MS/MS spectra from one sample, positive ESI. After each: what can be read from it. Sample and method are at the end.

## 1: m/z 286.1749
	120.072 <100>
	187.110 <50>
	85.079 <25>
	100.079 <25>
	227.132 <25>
Unassigned. RT 3.2 min.

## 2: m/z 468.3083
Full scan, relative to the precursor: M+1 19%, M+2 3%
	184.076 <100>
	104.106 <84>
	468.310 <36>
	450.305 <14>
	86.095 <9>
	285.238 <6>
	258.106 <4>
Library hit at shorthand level: LPC 14:0 | C22H47NO7P | [M]+. Branching and the place of the chain on the backbone are not determined. RT 3.2 min.
Peaks:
  104.106 C5H14NO+
  184.076 C12H10NO+
  468.310 C22H47NO7P+ (precursor)

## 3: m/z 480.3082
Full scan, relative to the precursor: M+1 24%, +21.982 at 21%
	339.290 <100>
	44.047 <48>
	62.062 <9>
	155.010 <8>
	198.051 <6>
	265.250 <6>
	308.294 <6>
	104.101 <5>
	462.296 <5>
Lipid: LPE 18:1 (C23H46NO7P, [M+H]+). RT 3.2 min.
Peaks:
  155.010 C3H8O5P+
  198.051 C5H13NO5P+
  265.250 C18H33O+
  308.294 C20H38NO+
  339.290 C21H39O3+
  462.296 C23H45NO6P+ loss of H2O

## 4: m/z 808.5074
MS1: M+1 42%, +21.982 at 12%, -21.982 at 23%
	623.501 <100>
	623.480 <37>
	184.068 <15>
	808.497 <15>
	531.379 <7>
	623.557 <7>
[M+H]+ of PS 38:6, C44H74NO10P (rule-based lipid annotation). RT 3.2 min.
Peaks:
  531.379 C29H56O6P+
  623.480 C37H68O5P+

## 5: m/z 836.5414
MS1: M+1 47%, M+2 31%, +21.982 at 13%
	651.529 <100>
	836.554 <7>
Fragments are those of a phosphatidylserine. Mass fits PS 40:6, C46H78NO10P, as [M+H]+. RT 3.2 min.

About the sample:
Source: Homo sapiens
Instrument: ABI Sciex 6600 TripleTOF
Study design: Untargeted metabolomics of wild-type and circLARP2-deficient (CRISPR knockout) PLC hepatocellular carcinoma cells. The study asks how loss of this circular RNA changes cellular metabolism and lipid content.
Material: Cultured cells
Strain: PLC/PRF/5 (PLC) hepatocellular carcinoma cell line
Genotype: wild type
Run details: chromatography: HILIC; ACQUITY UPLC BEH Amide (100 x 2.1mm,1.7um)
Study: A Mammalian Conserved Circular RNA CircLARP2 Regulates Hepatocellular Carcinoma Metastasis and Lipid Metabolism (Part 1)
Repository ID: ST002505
